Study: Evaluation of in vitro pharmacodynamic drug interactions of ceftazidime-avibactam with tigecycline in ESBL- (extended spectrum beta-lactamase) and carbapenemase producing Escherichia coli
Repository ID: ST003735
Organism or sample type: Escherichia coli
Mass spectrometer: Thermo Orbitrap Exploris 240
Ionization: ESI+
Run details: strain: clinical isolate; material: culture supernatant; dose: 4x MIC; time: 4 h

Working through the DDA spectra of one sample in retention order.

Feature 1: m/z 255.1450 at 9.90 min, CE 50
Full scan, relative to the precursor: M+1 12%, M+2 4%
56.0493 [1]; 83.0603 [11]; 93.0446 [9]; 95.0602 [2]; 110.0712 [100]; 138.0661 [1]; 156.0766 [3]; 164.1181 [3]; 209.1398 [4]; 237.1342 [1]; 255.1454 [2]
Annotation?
Tentative: histidyl-dl-valine (C11H18N4O3, [M+H]+), CC(C)C(NC(=O)C(N)Cc1cnc[nH]1)C(=O)O, or a close isomer.

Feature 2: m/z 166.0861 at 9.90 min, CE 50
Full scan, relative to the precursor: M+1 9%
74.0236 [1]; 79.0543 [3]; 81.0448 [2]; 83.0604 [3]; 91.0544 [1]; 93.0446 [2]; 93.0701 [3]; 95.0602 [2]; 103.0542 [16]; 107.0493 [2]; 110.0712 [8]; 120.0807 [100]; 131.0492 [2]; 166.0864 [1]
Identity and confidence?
Main product ions: 120.0807 C8H10N+, 103.0542 C8H7+. Likely formula C9H11NO2 ([M+H]+, ion C9H12NO2+).
Candidates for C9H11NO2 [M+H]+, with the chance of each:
  Phenylalanine, NC(Cc1ccccc1)C(=O)O (37%)
  other (63%)

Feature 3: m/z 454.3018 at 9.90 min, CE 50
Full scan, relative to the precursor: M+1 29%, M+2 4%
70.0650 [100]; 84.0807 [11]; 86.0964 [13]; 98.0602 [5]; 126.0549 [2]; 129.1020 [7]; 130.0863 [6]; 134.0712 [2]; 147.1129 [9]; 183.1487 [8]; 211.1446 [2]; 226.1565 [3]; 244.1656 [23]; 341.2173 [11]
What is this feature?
Likely formula C22H39N5O5 ([M+H]+, ion C22H40N5O5+). Class: Polypeptides.
Candidates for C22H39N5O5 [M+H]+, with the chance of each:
  CCC(C)C(N)C(=O)N1CCCC1C(=O)N1CCCC1C(=O)NC(CCCCN)C(=O)O (in silico) (20%)
  other (80%)

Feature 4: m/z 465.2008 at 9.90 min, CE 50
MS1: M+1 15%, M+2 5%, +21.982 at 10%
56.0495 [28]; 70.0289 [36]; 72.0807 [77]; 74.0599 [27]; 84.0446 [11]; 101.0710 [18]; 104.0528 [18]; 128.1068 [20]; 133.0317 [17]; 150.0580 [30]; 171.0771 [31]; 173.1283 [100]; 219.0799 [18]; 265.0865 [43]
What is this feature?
Peaks explained: 173.1283 C8H17N2O2+, 171.0771 C7H11N2O3+, 150.0580 C5H12NO2S+, 72.0807 C4H10N+, 70.0289 C3H4NO+, 56.0495 C3H6N+. Likely formula C18H32N4O8S ([M+H]+, ion C18H33N4O8S+).
Candidates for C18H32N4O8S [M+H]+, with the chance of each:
  CSCCC(NC(=O)C(CC(=O)O)NC(=O)C(NC(=O)C(N)C(C)O)C(C)C)C(=O)O (in silico) (6%)
  CSCCC(NC(=O)CC(NC(=O)C(NC(=O)C(N)C(C)O)C(C)C)C(=O)O)C(=O)O (in silico) (5%)
  other (89%)

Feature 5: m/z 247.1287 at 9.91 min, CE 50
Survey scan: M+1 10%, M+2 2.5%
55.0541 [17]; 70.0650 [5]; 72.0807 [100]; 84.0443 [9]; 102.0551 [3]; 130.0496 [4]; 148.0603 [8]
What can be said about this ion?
Ion formula C10H19N2O5+; adduct and structure open. May be an in-source fragment.

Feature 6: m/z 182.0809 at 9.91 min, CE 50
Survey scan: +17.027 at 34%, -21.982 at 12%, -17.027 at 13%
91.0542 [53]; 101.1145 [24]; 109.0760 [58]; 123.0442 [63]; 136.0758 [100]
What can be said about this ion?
Assigned ions: 136.0758 C8H10NO+, 123.0442 C7H7O2+, 91.0542 C7H7+. Likely formula C9H11NO3 ([M+H]+, ion C9H12NO3+).
Candidates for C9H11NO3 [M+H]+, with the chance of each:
  3-Hydroxyphenylalanine, NC(Cc1cccc(O)c1)C(=O)O (37%)
  Tyrosine, NC(Cc1ccc(O)cc1)C(=O)O (9%)
  other (54%)

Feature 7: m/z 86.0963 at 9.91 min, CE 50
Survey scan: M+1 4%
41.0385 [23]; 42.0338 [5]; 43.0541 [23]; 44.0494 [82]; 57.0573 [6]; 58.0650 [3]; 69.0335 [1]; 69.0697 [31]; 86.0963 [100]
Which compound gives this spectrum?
Assigned ions: 69.0697 C5H9+, 44.0494 C2H6N+, 43.0541 C3H7+, 41.0385 C3H5+. Ion formula C5H12N+; adduct and structure open.

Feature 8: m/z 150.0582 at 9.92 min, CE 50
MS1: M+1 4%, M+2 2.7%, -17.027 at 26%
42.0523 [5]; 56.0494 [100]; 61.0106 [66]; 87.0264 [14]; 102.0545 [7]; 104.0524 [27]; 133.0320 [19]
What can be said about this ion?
Main product ions: 61.0106 C2H5S+, 56.0494 C3H6N+. C5H11NO2S, seen as [M+H]+. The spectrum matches Methionine, NC(CCSC)C(=O)O (MSI level 2). Possibly an in-source product of 4.

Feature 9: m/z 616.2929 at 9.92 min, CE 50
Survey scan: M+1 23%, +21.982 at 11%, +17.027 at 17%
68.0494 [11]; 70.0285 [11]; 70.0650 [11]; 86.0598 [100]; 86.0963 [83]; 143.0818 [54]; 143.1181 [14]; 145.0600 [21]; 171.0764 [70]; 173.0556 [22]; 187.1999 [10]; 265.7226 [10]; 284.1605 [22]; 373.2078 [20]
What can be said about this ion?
Peaks explained: 171.0764 C7H11N2O3+, 86.0963 C5H12N+, 86.0598 C4H8NO+. Likely formula C25H41N7O11 ([M+H]+, ion C25H42N7O11+). Class: Carboxylic acids and derivatives.

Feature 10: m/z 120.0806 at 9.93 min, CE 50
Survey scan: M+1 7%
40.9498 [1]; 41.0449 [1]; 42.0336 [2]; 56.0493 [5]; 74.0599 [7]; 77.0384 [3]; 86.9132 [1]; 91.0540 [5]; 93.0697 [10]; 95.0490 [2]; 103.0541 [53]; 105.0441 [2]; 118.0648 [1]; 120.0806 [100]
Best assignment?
Main product ions: 103.0541 C8H7+, 93.0697 C7H9+, 91.0540 C7H7+, 77.0384 C6H5+, 56.0493 C3H6N+. Ion formula C8H10N+; adduct and structure open.

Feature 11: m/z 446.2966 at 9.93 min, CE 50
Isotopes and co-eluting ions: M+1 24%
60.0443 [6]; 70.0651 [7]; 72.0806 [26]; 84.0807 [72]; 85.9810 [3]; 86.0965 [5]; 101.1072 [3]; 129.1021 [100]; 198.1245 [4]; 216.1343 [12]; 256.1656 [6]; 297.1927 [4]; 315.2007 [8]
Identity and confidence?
Peaks explained: 129.1021 C6H13N2O+, 84.0807 C5H10N+. Likely formula C20H39N5O6 ([M+H]+, ion C20H40N5O6+).

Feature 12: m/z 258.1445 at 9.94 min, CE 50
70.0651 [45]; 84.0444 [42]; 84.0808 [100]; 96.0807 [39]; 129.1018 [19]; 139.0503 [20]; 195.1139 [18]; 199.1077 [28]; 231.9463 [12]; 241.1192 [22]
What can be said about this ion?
Fragments: 199.1077 C9H15N2O3+, 139.0503 C6H7N2O2+, 96.0807 C6H10N+, 84.0808 C5H10N+, 84.0444 C4H6NO+, 70.0651 C4H8N+. Likely formula C11H19N3O4 ([M+H]+, ion C11H20N3O4+).

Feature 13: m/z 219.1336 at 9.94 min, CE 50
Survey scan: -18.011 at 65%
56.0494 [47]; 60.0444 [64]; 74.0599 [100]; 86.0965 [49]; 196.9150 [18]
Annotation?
Main product ions: 86.0965 C5H12N+, 74.0599 C3H8NO+, 60.0444 C2H6NO+, 56.0494 C3H6N+. Likely formula C9H18N2O4 ([M+H]+, ion C9H19N2O4+).

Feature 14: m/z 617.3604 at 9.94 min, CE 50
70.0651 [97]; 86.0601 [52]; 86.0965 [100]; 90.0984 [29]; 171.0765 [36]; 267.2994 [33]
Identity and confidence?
Peaks explained: 171.0765 C7H11N2O3+, 86.0965 C5H12N+, 86.0601 C4H8NO+, 70.0651 C4H8N+. Ion formula C26H49N8O9+; adduct and structure open.

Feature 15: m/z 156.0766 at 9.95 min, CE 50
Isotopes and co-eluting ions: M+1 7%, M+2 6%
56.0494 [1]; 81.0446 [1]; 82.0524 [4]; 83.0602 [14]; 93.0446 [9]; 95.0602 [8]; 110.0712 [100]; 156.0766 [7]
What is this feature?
Losses: CH2O2 (formic acid (or H2O + CO)) to 110.0712. Diagnostic: 110.0712 histidine immonium. Putatively histidine (C6H9N3O2, [M+H]+): NC(Cc1cnc[nH]1)C(=O)O

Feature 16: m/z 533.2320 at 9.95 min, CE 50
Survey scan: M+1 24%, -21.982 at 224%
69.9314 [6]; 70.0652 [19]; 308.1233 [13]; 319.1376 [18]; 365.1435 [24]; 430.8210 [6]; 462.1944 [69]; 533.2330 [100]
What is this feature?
Likely formula C22H34N6O8 ([M+Na]+, ion C22H34N6NaO8+).
Candidates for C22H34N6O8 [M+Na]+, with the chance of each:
  CC(NC(=O)C1CCCN1C(=O)CNC(=O)C1CC(O)CN1C(=O)C1CCCN1C(=O)CN)C(=O)O (10%)
  other (90%)

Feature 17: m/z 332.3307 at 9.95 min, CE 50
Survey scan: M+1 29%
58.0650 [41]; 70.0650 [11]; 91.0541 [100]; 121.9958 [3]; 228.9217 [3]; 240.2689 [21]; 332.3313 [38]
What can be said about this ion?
Assigned ions: 240.2689 C16H34N+, 91.0541 C7H7+, 70.0650 C4H8N+, 58.0650 C3H8N+. Ion formula C23H42N+; adduct and structure open. Class: Benzene and substituted derivatives.

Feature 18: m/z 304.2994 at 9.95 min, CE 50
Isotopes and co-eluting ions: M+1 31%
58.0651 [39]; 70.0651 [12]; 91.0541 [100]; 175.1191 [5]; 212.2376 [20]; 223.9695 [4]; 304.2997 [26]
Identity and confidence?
Main product ions: 212.2376 C14H30N+, 91.0541 C7H7+, 70.0651 C4H8N+, 58.0651 C3H8N+. [M]+ of C21H38N: Benzododecinium, CCCCCCCCCCCC[N+](C)(C)Cc1ccccc1, or an isomer much like it. Class: Benzene and substituted derivatives.
Candidates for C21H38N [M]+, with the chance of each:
  Benzododecinium, CCCCCCCCCCCC[N+](C)(C)Cc1ccccc1 (97%)
  other (3%)

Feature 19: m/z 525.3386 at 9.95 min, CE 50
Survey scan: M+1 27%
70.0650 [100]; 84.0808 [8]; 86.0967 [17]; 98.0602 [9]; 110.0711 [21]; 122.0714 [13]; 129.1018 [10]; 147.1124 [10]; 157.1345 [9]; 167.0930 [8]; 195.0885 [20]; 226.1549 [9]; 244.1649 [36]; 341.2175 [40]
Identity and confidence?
Assigned ions: 341.2175 C16H29N4O4+, 244.1649 C11H22N3O3+, 70.0650 C4H8N+. Likely formula C25H44N6O6 ([M+H]+, ion C25H45N6O6+).
Candidates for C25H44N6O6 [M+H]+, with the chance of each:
  CCC(C)C(NC(=O)C(C)N)C(=O)N1CCCC1C(=O)N1CCCC1C(=O)NC(CCCCN)C(=O)O (in silico) (15%)
  CC(C)CC(NC(=O)C(C)N)C(=O)N1CCCC1C(=O)N1CCCC1C(=O)NC(CCCCN)C(=O)O (in silico) (9%)
  other (76%)

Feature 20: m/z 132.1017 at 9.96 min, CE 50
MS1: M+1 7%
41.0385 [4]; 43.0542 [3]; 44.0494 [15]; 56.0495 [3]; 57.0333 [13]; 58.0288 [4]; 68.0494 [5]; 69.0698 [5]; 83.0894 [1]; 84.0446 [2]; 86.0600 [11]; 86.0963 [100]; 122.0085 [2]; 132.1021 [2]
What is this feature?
The precursor loses CH2O2 (formic acid (or H2O + CO)) to 86.0963, C4H8O2 (C4H8O2) to 44.0494. Marker ions: 86.0963 leucine/isoleucine immonium. [M+H]+ of C6H13NO2. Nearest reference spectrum Leucine, CC(C)CC(N)C(=O)O; the fit is partial, so an isomer is as likely. The spectrum does not separate it from Norleucine (CCCCC(N)C(=O)O).

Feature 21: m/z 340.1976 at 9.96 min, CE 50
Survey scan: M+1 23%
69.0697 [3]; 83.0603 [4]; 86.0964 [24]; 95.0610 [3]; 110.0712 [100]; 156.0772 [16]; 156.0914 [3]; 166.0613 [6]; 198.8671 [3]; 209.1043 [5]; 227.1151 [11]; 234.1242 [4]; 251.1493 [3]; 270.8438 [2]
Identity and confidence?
Fragment formulas: 234.1242 C12H16N3O2+, 166.0613 C7H8N3O2+, 156.0772 C6H10N3O2+, 110.0712 C5H8N3+, 86.0964 C5H12N+, 83.0603 C4H7N2+. Likely formula C15H25N5O4 ([M+H]+, ion C15H26N5O4+). Class: Polypeptides.
Candidates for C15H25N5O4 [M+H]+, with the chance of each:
  CCC(C)C(N)C(=O)NC(Cc1cnc[nH]1)C(=O)NC(C)C(=O)O (46%)
  CC(C)CC(N)C(=O)NC(Cc1cnc[nH]1)C(=O)NC(C)C(=O)O (4%)
  other (50%)

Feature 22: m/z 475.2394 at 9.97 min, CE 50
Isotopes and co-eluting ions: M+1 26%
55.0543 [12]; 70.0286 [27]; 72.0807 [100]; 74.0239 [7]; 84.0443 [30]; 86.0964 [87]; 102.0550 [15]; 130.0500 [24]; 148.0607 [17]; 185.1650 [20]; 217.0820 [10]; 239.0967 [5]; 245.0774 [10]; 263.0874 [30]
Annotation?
Assigned ions: 263.0874 C9H15N2O7+, 130.0500 C5H8NO3+, 86.0964 C5H12N+, 84.0443 C4H6NO+, 72.0807 C4H10N+, 70.0286 C3H4NO+. Likely formula C20H34N4O9 ([M+H]+, ion C20H35N4O9+).

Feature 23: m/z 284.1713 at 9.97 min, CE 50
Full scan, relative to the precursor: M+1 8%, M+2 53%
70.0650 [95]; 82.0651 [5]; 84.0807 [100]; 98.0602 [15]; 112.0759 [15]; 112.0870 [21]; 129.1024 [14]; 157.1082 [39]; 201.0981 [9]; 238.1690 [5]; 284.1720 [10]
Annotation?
Ion formula C12H22N5O3+; adduct and structure open.

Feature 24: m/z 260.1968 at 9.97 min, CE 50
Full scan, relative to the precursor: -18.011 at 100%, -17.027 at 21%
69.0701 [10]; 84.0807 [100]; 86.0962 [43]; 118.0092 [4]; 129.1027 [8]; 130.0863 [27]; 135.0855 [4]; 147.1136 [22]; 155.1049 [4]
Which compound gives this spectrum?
Peaks explained: 147.1136 C6H15N2O2+, 130.0863 C6H12NO2+, 86.0962 C5H12N+, 84.0807 C5H10N+. Ion formula C12H26N3O3+; adduct and structure open. Class: Carboxylic acids and derivatives.

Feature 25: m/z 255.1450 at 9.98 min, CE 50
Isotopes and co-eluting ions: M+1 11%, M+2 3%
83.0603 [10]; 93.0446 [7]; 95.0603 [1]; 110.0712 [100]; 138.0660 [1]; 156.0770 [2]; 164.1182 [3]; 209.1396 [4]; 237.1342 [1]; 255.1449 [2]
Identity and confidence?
Peaks explained: 209.1396 C10H17N4O+, 110.0712 C5H8N3+, 93.0446 C5H5N2+, 83.0603 C4H7N2+. Level 3: C11H18N4O3 | [M+H]+ | histidyl-dl-valine or isomer | C(NC(=O)C(N)Cc1cnc[nH]1)(C(=O)O)C(C)C

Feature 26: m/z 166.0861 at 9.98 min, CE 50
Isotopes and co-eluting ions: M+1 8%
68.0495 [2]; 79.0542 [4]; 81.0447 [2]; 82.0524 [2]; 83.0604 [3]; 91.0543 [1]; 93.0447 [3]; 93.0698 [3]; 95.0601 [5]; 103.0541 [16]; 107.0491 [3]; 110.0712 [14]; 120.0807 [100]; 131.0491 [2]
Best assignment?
Peaks explained: 120.0807 C8H10N+, 103.0541 C8H7+. Likely formula C9H11NO2 ([M+H]+, ion C9H12NO2+).
Candidates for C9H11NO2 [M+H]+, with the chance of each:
  Phenylalanine, NC(Cc1ccccc1)C(=O)O (37%)
  other (63%)

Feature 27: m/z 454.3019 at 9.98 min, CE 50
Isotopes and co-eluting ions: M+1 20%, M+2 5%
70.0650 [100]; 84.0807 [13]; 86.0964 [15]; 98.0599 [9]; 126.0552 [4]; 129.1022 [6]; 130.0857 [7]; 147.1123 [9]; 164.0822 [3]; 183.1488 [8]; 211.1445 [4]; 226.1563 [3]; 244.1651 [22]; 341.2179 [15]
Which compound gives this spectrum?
Fragments: 341.2179 C16H29N4O4+, 244.1651 C11H22N3O3+, 70.0650 C4H8N+. Likely formula C22H39N5O5 ([M+H]+, ion C22H40N5O5+).
Candidates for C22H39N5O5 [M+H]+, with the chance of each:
  CCC(C)C(N)C(=O)N1CCCC1C(=O)N1CCCC1C(=O)NC(CCCCN)C(=O)O (in silico) (20%)
  other (80%)

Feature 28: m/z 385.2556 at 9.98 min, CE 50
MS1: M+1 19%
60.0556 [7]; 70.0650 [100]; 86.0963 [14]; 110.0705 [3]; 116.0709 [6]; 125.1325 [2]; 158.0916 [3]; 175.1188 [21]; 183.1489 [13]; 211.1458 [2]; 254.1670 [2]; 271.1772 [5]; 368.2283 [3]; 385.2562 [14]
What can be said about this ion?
Peaks explained: 175.1188 C6H15N4O2+, 86.0963 C5H12N+, 70.0650 C4H8N+. Likely formula C17H32N6O4 ([M+H]+, ion C17H33N6O4+).
Candidates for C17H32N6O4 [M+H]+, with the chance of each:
  prolylisoleucylarginine, CCC(C)C(NC(=O)C1CCCN1)C(=O)NC(CCCN=C(N)N)C(=O)O (34%)
  Pro-Leu-Arg, CC(C)CC(NC(=O)C1CCCN1)C(=O)NC(CCCN=C(N)N)C(=O)O (5%)
  other (61%)

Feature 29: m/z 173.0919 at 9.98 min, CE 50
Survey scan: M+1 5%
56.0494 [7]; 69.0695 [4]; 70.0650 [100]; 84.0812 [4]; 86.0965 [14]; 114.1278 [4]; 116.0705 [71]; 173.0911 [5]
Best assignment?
Main product ions: 116.0705 C5H10NO2+, 86.0965 C5H12N+, 70.0650 C4H8N+. [M+H]+ of C7H12N2O3: Glycyl-L-proline, NCC(=O)N1CCCC1C(=O)O, or an isomer much like it.
Candidates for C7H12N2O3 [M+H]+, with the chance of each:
  Glycyl-L-proline, NCC(=O)N1CCCC1C(=O)O (95%)
  other (5%)

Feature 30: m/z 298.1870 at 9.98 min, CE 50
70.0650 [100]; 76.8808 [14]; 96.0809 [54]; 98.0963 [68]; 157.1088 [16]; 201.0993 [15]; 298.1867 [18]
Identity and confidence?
Fragments: 98.0963 C6H12N+, 70.0650 C4H8N+. Ion formula C13H24N5O3+; adduct and structure open.
